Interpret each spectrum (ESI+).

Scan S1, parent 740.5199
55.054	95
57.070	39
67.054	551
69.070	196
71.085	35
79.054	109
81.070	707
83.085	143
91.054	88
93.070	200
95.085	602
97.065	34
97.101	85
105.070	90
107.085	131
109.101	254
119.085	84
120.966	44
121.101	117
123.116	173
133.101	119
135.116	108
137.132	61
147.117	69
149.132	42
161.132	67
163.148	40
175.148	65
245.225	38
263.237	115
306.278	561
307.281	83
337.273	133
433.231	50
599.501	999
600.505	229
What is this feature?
Lipid: PE 36:4 (C41H74NO8P, [M+H]+). tR 459 s.
Fragment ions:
55.054 = C4H7+
67.054 = C5H7+
69.070 = C5H9+
79.054 = C6H7+
81.070 = C6H9+
83.085 = C6H11+
91.054 = C7H7+
93.070 = C7H9+
95.085 = C7H11+
97.101 = C7H13+
105.070 = C8H9+
107.085 = C8H11+
109.101 = C8H13+
119.085 = C9H11+
121.101 = C9H13+
123.116 = C9H15+
133.101 = C10H13+
135.116 = C10H15+
137.132 = C10H17+
147.117 = C11H15+
149.132 = C11H17+
161.132 = C12H17+
175.148 = C13H19+
263.237 = C18H31O+
306.278 = C20H36NO+
337.273 = C21H37O3+
599.501 = C39H67O4+

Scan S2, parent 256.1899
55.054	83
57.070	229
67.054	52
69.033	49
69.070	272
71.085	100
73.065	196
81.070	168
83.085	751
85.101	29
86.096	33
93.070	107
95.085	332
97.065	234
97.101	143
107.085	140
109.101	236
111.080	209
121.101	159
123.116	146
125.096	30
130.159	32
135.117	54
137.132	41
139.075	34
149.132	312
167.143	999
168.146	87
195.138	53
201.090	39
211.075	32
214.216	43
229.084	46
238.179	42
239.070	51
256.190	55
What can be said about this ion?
Composition C14H26NO3+; not identified further. tR 455 s.
Fragment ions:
55.054 = C4H7+
57.070 = C4H9+
67.054 = C5H7+
69.033 = C4H5O+
69.070 = C5H9+
71.085 = C5H11+
73.065 = C4H9O+
81.070 = C6H9+
83.085 = C6H11+
93.070 = C7H9+
95.085 = C7H11+
97.065 = C6H9O+
97.101 = C7H13+
107.085 = C8H11+
109.101 = C8H13+
111.080 = C7H11O+
121.101 = C9H13+
123.116 = C9H15+
135.117 = C10H15+
137.132 = C10H17+
149.132 = C11H17+
167.143 = C11H19O+ (C3H7NO2 lost)
195.138 = C12H19O2+ (C2H7NO lost)
238.179 = C14H24NO2+ (H2O lost)
256.190 = precursor

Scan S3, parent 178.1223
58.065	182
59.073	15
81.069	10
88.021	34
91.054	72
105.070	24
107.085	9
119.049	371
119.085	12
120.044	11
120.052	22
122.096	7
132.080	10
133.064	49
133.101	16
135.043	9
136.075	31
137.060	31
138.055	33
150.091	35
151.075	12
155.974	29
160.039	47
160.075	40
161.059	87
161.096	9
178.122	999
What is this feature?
Composition C11H16NO+; not identified further. tR 457 s.
Fragment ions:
58.065 = C3H8N+
91.054 = C7H7+ (C4H9NO lost)
105.070 = C8H9+ (C3H7NO lost)
119.049 = C8H7O+ (C3H9N lost)
133.064 = C9H9O+ (C2H7N lost)
133.101 = C10H13+ (CH3NO lost)
136.075 = C8H10NO+ (C3H6 lost)
150.091 = C9H12NO+ (C2H4 lost)
178.122 = precursor
Chance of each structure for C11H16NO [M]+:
(2-formylphenyl)methyl-trimethylazanium, C[N+](C)(C)Cc1ccccc1C=O 0.25
trimethyl(phenacyl)azanium, C[N+](C)(C)CC(=O)c1ccccc1 0.04
(3-formylphenyl)methyl-trimethylazanium, C[N+](C)(C)Cc1cccc(C=O)c1 0.03
other 0.68

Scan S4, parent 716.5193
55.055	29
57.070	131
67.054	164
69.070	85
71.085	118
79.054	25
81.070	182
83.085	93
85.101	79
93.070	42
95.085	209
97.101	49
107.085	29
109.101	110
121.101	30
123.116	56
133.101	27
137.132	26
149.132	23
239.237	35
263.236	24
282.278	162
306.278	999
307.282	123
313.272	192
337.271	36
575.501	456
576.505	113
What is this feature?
PE 34:2, C39H74NO8P, [M+H]+; phosphatidylethanolamine by its class-specific fragments. tR 458 s.
Fragment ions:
57.070 = C4H9+
67.054 = C5H7+
69.070 = C5H9+
71.085 = C5H11+
81.070 = C6H9+
83.085 = C6H11+
85.101 = C6H13+
93.070 = C7H9+
95.085 = C7H11+
97.101 = C7H13+
109.101 = C8H13+
123.116 = C9H15+
282.278 = C18H36NO+
306.278 = C20H36NO+
313.272 = C19H37O3+
575.501 = C37H67O4+

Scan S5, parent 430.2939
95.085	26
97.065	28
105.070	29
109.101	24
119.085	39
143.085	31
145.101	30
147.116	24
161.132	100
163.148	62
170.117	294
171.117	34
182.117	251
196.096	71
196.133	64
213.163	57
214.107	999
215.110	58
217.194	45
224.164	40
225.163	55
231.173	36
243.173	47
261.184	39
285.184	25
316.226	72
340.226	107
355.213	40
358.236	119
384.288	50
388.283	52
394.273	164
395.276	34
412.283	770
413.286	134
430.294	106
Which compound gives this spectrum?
C26H39NO4, [M+H]+, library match (level 2). SMILES CCC(C)c1c(O)c(C(=O)C2C3C(C)CC(C)CC3C=CC2C2(C)OC2C)c(O)n1C. tR 459 s.
Fragment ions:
95.085 = C7H11+
97.065 = C6H9O+
105.070 = C8H9+
109.101 = C8H13+
119.085 = C9H11+
143.085 = C11H11+
145.101 = C11H13+
147.116 = C11H15+
161.132 = C12H17+
163.148 = C12H19+
170.117 = C9H16NO2+ (piece *c1c(O)c(C(C)CC)n(C)c1O)
171.117 = C13H15+
182.117 = C10H16NO2+
196.096 = C10H14NO3+ (piece *C(=O)c1c(O)c(C(C)CC)n(C)c1O)
196.133 = C11H18NO2+
213.163 = C16H21+
214.107 = C10H16NO4+
217.194 = C16H25+
224.164 = C13H22NO2+
225.163 = C17H21+
231.173 = C16H23O+
243.173 = C17H23O+
261.184 = C17H25O2+ (piece *C(=O)C1C2C(C)CC(C)CC2C=CC1C1(C)OC1C)
285.184 = C19H25O2+
316.226 = C20H30NO2+
340.226 = C22H30NO2+ (C4H10O2 lost)
358.236 = C22H32NO3+ (piece *C1C=CC2CC(C)CC(C)C2C1C(=O)c1c(O)c(C(C)CC)n(C)c1O)
384.288 = C25H38NO2+ (CH2O2 lost)
388.283 = C24H38NO3+ (C2H2O lost)
394.273 = C26H36NO2+ (2 H2O lost)
412.283 = C26H38NO3+ (H2O lost)
430.294 = precursor

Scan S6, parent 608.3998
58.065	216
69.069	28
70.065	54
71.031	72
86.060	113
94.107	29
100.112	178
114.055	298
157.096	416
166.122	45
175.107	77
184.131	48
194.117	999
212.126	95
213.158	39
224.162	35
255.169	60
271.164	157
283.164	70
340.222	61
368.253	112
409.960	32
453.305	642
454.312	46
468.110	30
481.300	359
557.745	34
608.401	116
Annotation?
Ion C31H54N5O7+, likely [M+H]+ of C31H53N5O7; structure open. tR 455 s.
Fragment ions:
58.065 = C3H8N+
70.065 = C4H8N+
86.060 = C4H8NO+
100.112 = C6H14N+
114.055 = C5H8NO2+
157.096 = C7H13N2O2+
166.122 = C10H16NO+
175.107 = C7H15N2O3+
194.117 = C11H16NO2+
255.169 = C13H23N2O3+
271.164 = C13H23N2O4+
283.164 = C14H23N2O4+
340.222 = C17H30N3O4+
368.253 = C19H34N3O4+
453.305 = C23H41N4O5+
481.300 = C24H41N4O6+
608.401 = precursor
Chance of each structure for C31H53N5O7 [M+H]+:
CCC(C)C1NC(=O)C2CCCN2C(=O)C(C(C)CC)OC(=O)CCNC(=O)C(C)N(C)C(=O)C(C(C)CC)N(C)C1=O 0.07
CCC(C)C1N=C(O)C2CCCN2C(=O)C(CC(C)C)OC(=O)CCN=C(O)C(C)N(C)C(=O)C(C(C)CC)N(C)C1=O 0.06
other 0.87

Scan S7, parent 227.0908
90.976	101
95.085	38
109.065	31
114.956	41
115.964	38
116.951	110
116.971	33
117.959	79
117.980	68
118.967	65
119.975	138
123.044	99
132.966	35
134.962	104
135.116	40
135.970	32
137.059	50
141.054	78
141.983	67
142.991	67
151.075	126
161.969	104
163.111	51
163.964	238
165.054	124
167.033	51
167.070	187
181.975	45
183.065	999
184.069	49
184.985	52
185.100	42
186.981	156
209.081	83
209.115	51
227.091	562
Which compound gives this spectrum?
Ion C11H15O5+, likely [M+H]+ of C11H14O5; structure open. tR 458 s.
Fragment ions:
123.044 = C7H7O2+
137.059 = C8H9O2+ (C3H6O3 lost)
141.054 = C7H9O3+ (C4H6O2 lost)
151.075 = C9H11O2+ (C2H4O3 lost)
165.054 = C9H9O3+ (C2H6O2 lost)
167.033 = C8H7O4+ (C3H8O lost)
167.070 = C9H11O3+ (C2H4O2 lost)
183.065 = C9H11O4+ (C2H4O lost)
209.081 = C11H13O4+ (H2O lost)
227.091 = precursor
Chance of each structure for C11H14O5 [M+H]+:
pyrenocine B, COc1cc(=O)oc(C)c1C(=O)CC(C)O 0.26
Cc1c(O)c2c(oc1=O)C(C)(O)C(C)OC2 0.06
1-(3-acetyl-5-methoxyfuran-2-yl)-3-hydroxybutan-1-one, COc1cc(C(C)=O)c(C(=O)CC(C)O)o1 0.05
Isochlamydosporol, COc1cc(=O)oc2c1C(O)OC(C)C2C 0.04
other 0.59

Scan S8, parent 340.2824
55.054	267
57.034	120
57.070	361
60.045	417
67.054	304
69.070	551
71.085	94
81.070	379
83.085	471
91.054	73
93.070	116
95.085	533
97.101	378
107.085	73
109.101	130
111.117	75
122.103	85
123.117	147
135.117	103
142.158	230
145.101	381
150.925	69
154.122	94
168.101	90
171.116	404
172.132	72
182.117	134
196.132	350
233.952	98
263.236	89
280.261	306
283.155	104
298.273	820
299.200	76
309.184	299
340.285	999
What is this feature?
Composition C20H38NO3+; not identified further. tR 454 s.
Fragment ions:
55.054 = C4H7+
57.034 = C3H5O+
57.070 = C4H9+
60.045 = C2H6NO+
67.054 = C5H7+
69.070 = C5H9+
71.085 = C5H11+
81.070 = C6H9+
83.085 = C6H11+
91.054 = C7H7+
93.070 = C7H9+
95.085 = C7H11+
97.101 = C7H13+
107.085 = C8H11+
109.101 = C8H13+
111.117 = C8H15+
123.117 = C9H15+
135.117 = C10H15+
142.158 = C9H20N+
145.101 = C11H13+
154.122 = C9H16NO+
168.101 = C9H14NO2+
171.116 = C13H15+
172.132 = C9H18NO2+
182.117 = C10H16NO2+
196.132 = C11H18NO2+
263.236 = C18H31O+ (C2H7NO2 lost)
298.273 = C18H36NO2+ (C2H2O lost)
340.285 = precursor

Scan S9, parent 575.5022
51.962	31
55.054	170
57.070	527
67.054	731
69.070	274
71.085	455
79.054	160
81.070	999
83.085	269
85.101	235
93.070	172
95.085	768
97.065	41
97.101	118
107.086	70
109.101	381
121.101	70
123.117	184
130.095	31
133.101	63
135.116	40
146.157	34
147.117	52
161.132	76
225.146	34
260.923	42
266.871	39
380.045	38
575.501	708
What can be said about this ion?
Composition C37H67O4+; not identified further. Class: Glycerolipids. tR 459 s.
Fragment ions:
55.054 = C4H7+
57.070 = C4H9+
67.054 = C5H7+
69.070 = C5H9+
71.085 = C5H11+
79.054 = C6H7+
81.070 = C6H9+
83.085 = C6H11+
85.101 = C6H13+
93.070 = C7H9+
95.085 = C7H11+
97.065 = C6H9O+
97.101 = C7H13+
107.086 = C8H11+
109.101 = C8H13+
121.101 = C9H13+
123.117 = C9H15+
133.101 = C10H13+
135.116 = C10H15+
147.117 = C11H15+
161.132 = C12H17+
575.501 = precursor

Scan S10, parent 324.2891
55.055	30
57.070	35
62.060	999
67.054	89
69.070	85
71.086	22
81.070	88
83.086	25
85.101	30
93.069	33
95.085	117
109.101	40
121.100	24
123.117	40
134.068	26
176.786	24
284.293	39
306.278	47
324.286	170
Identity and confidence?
Lipid NAE 18:2 (C20H37NO2, [M+H]+); chains and positions are not fixed. tR 461 s.
Fragment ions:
62.060 = C2H8NO+
67.054 = C5H7+
69.070 = C5H9+
81.070 = C6H9+
95.085 = C7H11+
109.101 = C8H13+
306.278 = C20H36NO+ (H2O lost)
324.286 = precursor

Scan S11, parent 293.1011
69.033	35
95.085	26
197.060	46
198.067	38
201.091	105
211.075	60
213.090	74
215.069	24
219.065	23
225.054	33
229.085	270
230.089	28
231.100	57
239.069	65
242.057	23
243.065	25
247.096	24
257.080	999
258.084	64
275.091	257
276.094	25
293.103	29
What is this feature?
[M+H]+, C15H16O6, COc1cc(O)c2c(c1)C1=CC(O)C(O)CC1(C)OC2=O, Altenuene [level 2] A positional isomer or stereoisomer could give the same spectrum. tR 455 s.
Fragment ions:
69.033 = C4H5O+
197.060 = C13H9O2+ (C2H8O4 lost)
201.091 = C13H13O2+ (C2H4O4 lost)
211.075 = C14H11O2+ (CH6O4 lost)
213.090 = C14H13O2+ (CH4O4 lost)
215.069 = C13H11O3+ (C2H6O3 lost)
225.054 = C14H9O3+ (CH8O3 lost)
229.085 = C14H13O3+ (CH2O2 + H2O lost)
231.100 = C14H15O3+ (CH2O3 lost)
239.069 = C15H11O3+ (3 H2O lost)
257.080 = C15H13O4+ (2 H2O lost)
275.091 = C15H15O5+ (H2O lost)
293.103 = precursor

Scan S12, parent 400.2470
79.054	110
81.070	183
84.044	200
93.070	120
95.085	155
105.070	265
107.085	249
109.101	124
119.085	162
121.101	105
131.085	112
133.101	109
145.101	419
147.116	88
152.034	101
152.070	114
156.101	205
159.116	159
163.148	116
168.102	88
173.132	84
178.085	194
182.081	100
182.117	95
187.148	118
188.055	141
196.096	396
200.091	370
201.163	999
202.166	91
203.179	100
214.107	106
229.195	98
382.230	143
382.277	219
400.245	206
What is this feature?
Ion C24H34NO4+, likely [M+H]+ of C24H33NO4; structure open. tR 457 s.
Fragment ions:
79.054 = C6H7+
81.070 = C6H9+
84.044 = C4H6NO+
93.070 = C7H9+
95.085 = C7H11+
105.070 = C8H9+
107.085 = C8H11+
109.101 = C8H13+
119.085 = C9H11+
121.101 = C9H13+
131.085 = C10H11+
133.101 = C10H13+
145.101 = C11H13+
147.116 = C11H15+
152.034 = C7H6NO3+
152.070 = C8H10NO2+
156.101 = C8H14NO2+
159.116 = C12H15+
163.148 = C12H19+
168.102 = C9H14NO2+
173.132 = C13H17+
178.085 = C10H12NO2+
182.081 = C9H12NO3+
182.117 = C10H16NO2+
187.148 = C14H19+
196.096 = C10H14NO3+
200.091 = C9H14NO4+
201.163 = C15H21+
203.179 = C15H23+
214.107 = C10H16NO4+
229.195 = C17H25+
400.245 = precursor
Chance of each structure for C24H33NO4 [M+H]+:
CC=CC=CC1C=CC2CC(C)CCC2C1(C)C(=O)C1C(=O)NC(C(C)O)C1=O 0.17
CC=CC=CC1C=CC2CC(C)CCC2C1(C)C(=O)C1=C(O)C(CO)N(C)C1=O (in silico) 0.07
other 0.76

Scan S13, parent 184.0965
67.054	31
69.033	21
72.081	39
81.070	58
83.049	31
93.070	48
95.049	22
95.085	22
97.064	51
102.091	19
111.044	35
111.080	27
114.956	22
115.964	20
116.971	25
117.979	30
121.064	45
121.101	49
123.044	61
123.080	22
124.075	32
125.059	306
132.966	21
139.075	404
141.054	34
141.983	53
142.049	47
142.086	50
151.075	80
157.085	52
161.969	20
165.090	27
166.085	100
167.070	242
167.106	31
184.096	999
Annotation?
Composition C9H14NO3+; not identified further. tR 456 s.
Fragment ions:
67.054 = C5H7+
69.033 = C4H5O+
72.081 = C4H10N+
81.070 = C6H9+
83.049 = C5H7O+
93.070 = C7H9+ (C2H5NO3 lost)
95.049 = C6H7O+ (C3H7NO2 lost)
95.085 = C7H11+ (C2H3NO3 lost)
97.064 = C6H9O+ (C3H5NO2 lost)
102.091 = C5H12NO+ (C4H2O2 lost)
111.044 = C6H7O2+ (C3H7NO lost)
111.080 = C7H11O+ (C2H3NO2 lost)
121.064 = C8H9O+ (CH5NO2 lost)
123.044 = C7H7O2+ (C2H7NO lost)
123.080 = C8H11O+ (CH3NO2 lost)
124.075 = C7H10NO+ (C2H4O2 lost)
125.059 = C7H9O2+ (C2H5NO lost)
139.075 = C8H11O2+ (CH3NO lost)
141.054 = C7H9O3+ (C2H5N lost)
142.049 = C6H8NO3+ (C3H6 lost)
142.086 = C7H12NO2+ (C2H2O lost)
157.085 = C8H13O3+ (HCN lost)
166.085 = C9H12NO2+ (H2O lost)
167.070 = C9H11O3+ (NH3 lost)
184.096 = precursor

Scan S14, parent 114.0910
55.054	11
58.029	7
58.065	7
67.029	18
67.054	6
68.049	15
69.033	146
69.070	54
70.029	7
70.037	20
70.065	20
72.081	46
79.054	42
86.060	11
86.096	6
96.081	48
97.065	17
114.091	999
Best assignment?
Composition C6H12NO+; not identified further. tR 456 s.
Fragment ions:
55.054 = C4H7+ (C2H5NO lost)
58.029 = C2H4NO+ (C4H8 lost)
58.065 = C3H8N+ (C3H4O lost)
68.049 = C4H6N+ (C2H6O lost)
69.033 = C4H5O+ (C2H7N lost)
69.070 = C5H9+ (CH3NO lost)
70.029 = C3H4NO+ (C3H8 lost)
70.065 = C4H8N+ (C2H4O lost)
72.081 = C4H10N+ (C2H2O lost)
79.054 = C6H7+ (H2O + NH3 lost)
86.060 = C4H8NO+ (C2H4 lost)
86.096 = C5H12N+ (CO lost)
96.081 = C6H10N+ (H2O lost)
97.065 = C6H9O+ (NH3 lost)
114.091 = precursor

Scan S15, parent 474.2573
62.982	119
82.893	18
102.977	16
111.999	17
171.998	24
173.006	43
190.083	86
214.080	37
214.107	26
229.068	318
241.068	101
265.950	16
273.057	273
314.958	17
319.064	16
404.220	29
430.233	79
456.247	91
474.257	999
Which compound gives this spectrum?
No annotation. tR 452 s.

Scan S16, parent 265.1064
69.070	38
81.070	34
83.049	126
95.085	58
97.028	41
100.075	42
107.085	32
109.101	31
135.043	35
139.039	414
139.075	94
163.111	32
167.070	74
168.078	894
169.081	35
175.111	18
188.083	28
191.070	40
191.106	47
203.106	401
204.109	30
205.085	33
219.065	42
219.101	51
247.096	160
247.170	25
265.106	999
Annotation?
Composition C14H17O5+; not identified further. tR 455 s.
Fragment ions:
69.070 = C5H9+
83.049 = C5H7O+
95.085 = C7H11+
97.028 = C5H5O2+
139.039 = C7H7O3+
139.075 = C8H11O2+
167.070 = C9H11O3+ (C5H6O2 lost)
168.078 = C9H12O3+•
191.070 = C11H11O3+ (C3H6O2 lost)
191.106 = C12H15O2+ (C2H2O3 lost)
203.106 = C13H15O2+ (CH2O3 lost)
219.065 = C12H11O4+ (C2H6O lost)
219.101 = C13H15O3+ (CH2O2 lost)
247.096 = C14H15O4+ (H2O lost)
265.106 = precursor

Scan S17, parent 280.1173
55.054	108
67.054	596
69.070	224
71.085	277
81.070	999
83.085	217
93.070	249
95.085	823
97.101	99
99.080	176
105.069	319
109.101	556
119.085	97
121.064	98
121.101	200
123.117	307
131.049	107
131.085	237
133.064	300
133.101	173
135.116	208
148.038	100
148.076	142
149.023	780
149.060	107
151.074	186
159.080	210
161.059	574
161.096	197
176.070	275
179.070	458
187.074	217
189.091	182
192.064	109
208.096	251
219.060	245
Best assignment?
Tentative composition C14H18NO5+. tR 453 s.
Fragment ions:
55.054 = C4H7+
67.054 = C5H7+
69.070 = C5H9+
71.085 = C5H11+
81.070 = C6H9+
83.085 = C6H11+
93.070 = C7H9+
95.085 = C7H11+
97.101 = C7H13+
99.080 = C6H11O+
105.069 = C8H9+
109.101 = C8H13+
119.085 = C9H11+
121.064 = C8H9O+
121.101 = C9H13+
123.117 = C9H15+
131.049 = C9H7O+
131.085 = C10H11+
133.064 = C9H9O+
133.101 = C10H13+
135.116 = C10H15+
148.038 = C8H6NO2+
148.076 = C9H10NO+
149.023 = C8H5O3+
149.060 = C9H9O2+
151.074 = C9H11O2+
159.080 = C11H11O+
161.059 = C10H9O2+
161.096 = C11H13O+
176.070 = C10H10NO2+
179.070 = C10H11O3+
187.074 = C12H11O2+ (C2H7NO3 lost)
189.091 = C12H13O2+ (C2H5NO3 lost)
192.064 = C10H10NO3+ (C4H8O2 lost)
208.096 = C11H14NO3+ (C3H4O2 lost)
Chance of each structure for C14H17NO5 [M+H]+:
C=C1C(O)C2(C(=O)N1OC)C(=CCC)C=CC(=O)C2O 0.21
other 0.79

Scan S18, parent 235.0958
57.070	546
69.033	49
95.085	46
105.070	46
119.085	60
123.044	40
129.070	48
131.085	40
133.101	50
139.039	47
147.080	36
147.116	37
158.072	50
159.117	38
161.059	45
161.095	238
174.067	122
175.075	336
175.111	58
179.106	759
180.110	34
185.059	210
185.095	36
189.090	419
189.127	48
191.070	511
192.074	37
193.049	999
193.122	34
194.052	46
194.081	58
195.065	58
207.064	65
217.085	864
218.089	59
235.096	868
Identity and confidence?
Composition C13H15O4+; not identified further. tR 460 s.
Fragment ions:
57.070 = C4H9+
69.033 = C4H5O+
95.085 = C7H11+
105.070 = C8H9+
119.085 = C9H11+
129.070 = C10H9+
131.085 = C10H11+
133.101 = C10H13+
139.039 = C7H7O3+ (C6H8O lost)
161.059 = C10H9O2+ (C3H6O2 lost)
161.095 = C11H13O+ (C2H2O3 lost)
174.067 = C11H10O2+•
175.075 = C11H11O2+ (C2H4O2 lost)
179.106 = C11H15O2+ (C2O2 lost)
185.059 = C12H9O2+ (CH6O2 lost)
189.090 = C12H13O2+ (CH2O2 lost)
191.070 = C11H11O3+ (C2H4O lost)
193.049 = C10H9O4+ (C3H6 lost)
195.065 = C10H11O4+ (C3H4 lost)
207.064 = C11H11O4+ (C2H4 lost)
217.085 = C13H13O3+ (H2O lost)
235.096 = precursor

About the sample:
Instrument: Q Exactive
Run type: pooled QC
Method: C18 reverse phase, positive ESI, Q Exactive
Study: Chemical and Genetic Fungal Diversity
